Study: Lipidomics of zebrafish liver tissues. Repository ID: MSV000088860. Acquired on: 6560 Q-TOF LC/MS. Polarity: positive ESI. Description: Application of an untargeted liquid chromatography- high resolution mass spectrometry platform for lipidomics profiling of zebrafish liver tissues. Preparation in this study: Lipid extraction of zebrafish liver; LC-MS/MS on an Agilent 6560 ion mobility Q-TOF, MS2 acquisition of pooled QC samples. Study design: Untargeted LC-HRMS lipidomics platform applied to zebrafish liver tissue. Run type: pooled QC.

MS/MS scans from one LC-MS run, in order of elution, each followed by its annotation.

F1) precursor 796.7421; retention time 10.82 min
314.2845/5 "C22H36N+", 477.2567/37, 495.4417/9 "C31H59O4+", 523.4683/100 "C33H63O4+", 524.4739/25, 551.5054/17 "C35H67O4+", 551.8230/9, 552.5085/5
796.7381/37 "precursor"
-> triacylglycerol; TG 46:0; C49H94O6; [M+NH4]+.

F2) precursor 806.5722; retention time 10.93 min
122.0530/29, 147.1123/3, 184.0724/100 "C5H15NO4P+", 417.8156/3, 459.1961/7, 806.5667/22 "precursor"
-> Level 3: PC 38:6 | C46H80NO8P | [M+H]+.

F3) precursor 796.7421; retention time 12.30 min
523.4747/100 "C33H63O4+", 524.4783/9, 529.2557/36, 537.4827/13, 551.4970/41, 552.4984/11, 666.5172/38, 780.4705/14
796.7332/12 "precursor"
-> Lipid: TG 46:0 (C49H94O6, [M+NH4]+).

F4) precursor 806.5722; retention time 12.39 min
73.0637/18 "C4H9O+", 122.0466/5, 184.0748/33 "C12H10NO+", 566.3141/18, 772.4382/9, 806.5778/100 "precursor"
-> Level 3: PC 38:6 | C46H80NO8P | [M+H]+.

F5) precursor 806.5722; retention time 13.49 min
173.1302/12, 184.0723/26 "C5H15NO4P+", 245.1175/5 "C15H17O3+", 589.3819/3 "C31H58O8P+", 665.5447/10, 806.5667/100 "precursor"
-> [M+H]+ of PC 38:6, C46H80NO8P (rule-based lipid annotation).

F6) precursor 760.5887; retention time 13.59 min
82.9435/5, 86.0965/17 "C5H12N+", 184.0734/100 "C5H15NO4P+", 185.0802/6 "C9H13O4+", 268.9969/10, 302.0338/5, 461.2726/7, 496.3385/9 "C24H51NO7P+"
647.4843/3, 760.5832/12 "precursor"
-> Level 3: PC 34:1 | C42H82NO8P | [M+H]+.
